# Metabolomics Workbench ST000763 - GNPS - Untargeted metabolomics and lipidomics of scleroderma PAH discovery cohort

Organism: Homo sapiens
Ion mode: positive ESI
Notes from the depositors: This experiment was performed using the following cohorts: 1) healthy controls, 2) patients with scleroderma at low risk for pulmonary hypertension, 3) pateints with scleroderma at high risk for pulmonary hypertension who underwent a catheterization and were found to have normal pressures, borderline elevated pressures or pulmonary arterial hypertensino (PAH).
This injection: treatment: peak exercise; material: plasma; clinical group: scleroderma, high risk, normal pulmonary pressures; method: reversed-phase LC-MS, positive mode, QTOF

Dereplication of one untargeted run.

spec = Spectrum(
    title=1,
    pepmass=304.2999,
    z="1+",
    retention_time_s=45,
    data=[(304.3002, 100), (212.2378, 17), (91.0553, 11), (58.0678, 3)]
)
Benzododecinium, CCCCCCCCCCCC[N+](C)(C)Cc1ccccc1 or a close isomer (C21H38N, [M]+). Likely class: Benzene and substituted derivatives. (p = 0.95).
Peaks: 91.0553 C7H7+; 212.2378 C14H30N+ (loss of C7H8); 304.3002 C21H38N+ (precursor)
Chance of each structure for C21H38N [M]+: Benzododecinium, CCCCCCCCCCCC[N+](C)(C)Cc1ccccc1, p=95%; not listed, p=5%

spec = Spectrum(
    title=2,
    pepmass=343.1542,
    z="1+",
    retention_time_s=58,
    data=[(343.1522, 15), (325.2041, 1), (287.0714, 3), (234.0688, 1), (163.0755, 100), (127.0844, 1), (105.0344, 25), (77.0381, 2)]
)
Ion formula C20H23O5+; adduct and structure open. Likely class: Benzene and substituted derivatives. (p = 1.00).
Peaks: 105.0344 C7H5O+; 163.0755 C10H11O2+; 343.1522 C20H23O5+ (precursor)

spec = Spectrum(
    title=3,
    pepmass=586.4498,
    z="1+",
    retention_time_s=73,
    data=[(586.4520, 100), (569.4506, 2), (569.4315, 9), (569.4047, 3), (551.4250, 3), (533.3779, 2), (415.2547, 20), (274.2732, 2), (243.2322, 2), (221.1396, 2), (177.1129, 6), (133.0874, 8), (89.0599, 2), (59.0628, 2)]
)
C29H64NO10+; most likely C29H60O10 as [M+NH4]+. No structure assigned. Likely class: Organooxygen compounds. (p = 0.92).
Peaks: 89.0599 C4H9O2+; 177.1129 C8H17O4+; 221.1396 C10H21O5+; 243.2322 C15H31O2+; 274.2732 C16H36NO2+; 415.2547 C18H39O10+; 586.4520 C29H64NO10+ (precursor)
Chance of each structure for C29H60O10 [M+NH4]+: CCCCCCCCCCCOCCOCCOCCOCCOCCOCCOCCOCCOCCO, p=24%; CCCCCCCCCC(C)OCCOCCOCCOCCOCCOCCOCCOCCOCCO (in silico), p=5%; not listed, p=71%

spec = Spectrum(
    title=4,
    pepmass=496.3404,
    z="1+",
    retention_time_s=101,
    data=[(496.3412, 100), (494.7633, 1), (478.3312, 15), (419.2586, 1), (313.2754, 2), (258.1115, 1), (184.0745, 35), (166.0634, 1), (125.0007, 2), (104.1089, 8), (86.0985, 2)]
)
Lipid LPC 16:0 (C24H50NO7P, [M+H]+), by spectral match. Belongs to lysophosphatidylcholine.
Peaks: 125.0007 C2H6O4P+; 166.0634 C5H13NO3P+; 184.0745 C5H15NO4P+; 258.1115 C8H21NO6P+; 313.2754 C19H37O3+; 478.3312 C24H49NO6P+ (loss of H2O); 496.3412 C24H51NO7P+ (precursor)

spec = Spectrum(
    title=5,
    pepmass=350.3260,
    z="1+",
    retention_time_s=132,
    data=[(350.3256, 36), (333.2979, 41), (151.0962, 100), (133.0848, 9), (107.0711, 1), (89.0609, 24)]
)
Ion formula C19H44NO4+; adduct and structure open. Another ion of the same compound would help confirm this. (p = 0.94).
Peaks: 151.0962 C6H15O4+; 350.3256 C19H44NO4+ (precursor)

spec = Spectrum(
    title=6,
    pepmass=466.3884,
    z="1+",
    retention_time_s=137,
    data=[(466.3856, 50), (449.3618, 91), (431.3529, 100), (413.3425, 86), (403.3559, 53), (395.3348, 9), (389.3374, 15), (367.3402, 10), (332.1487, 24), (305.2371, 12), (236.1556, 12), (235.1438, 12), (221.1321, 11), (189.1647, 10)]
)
Tentative composition C28H52NO4+. (p = 0.76).
Peaks: 189.1647 C14H21+; 221.1321 C17H17+; 236.1556 C18H20+•; 305.2371 C19H31NO2+•; 403.3559 C27H47O2+ (loss of CH5NO2); 413.3425 C28H45O2+ (loss of 2 H2O + NH3); 431.3529 C28H47O3+ (loss of H2O + NH3); 449.3618 C28H49O4+ (loss of NH3); 466.3856 C28H52NO4+ (precursor)

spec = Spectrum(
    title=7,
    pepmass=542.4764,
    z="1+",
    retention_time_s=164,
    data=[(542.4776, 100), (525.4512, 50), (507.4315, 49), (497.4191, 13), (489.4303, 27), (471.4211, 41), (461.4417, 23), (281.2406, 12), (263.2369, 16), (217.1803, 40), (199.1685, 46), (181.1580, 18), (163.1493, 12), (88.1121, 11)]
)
Ion formula C32H64NO5+; adduct and structure open. (p = 0.94).
Peaks: 163.1493 C12H19+; 217.1803 C12H25O3+; 263.2369 C18H31O+; 471.4211 C32H55O2+ (loss of H9NO3); 489.4303 C32H57O3+ (loss of 2 H2O + NH3); 497.4191 C30H57O5+ (loss of C2H7N); 525.4512 C32H61O5+ (loss of NH3); 542.4776 C32H64NO5+ (precursor)

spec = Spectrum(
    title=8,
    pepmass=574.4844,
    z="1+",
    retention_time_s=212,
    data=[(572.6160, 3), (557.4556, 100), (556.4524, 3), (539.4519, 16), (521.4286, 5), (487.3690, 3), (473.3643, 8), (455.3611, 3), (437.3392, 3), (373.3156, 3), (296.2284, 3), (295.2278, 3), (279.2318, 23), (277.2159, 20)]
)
Ion formula C36H64NO4+; adduct and structure open. (p = 0.99).
Peaks: 277.2159 C18H29O2+; 279.2318 C18H31O2+; 473.3643 C30H49O4+; 557.4556 C36H61O4+ (loss of NH3)
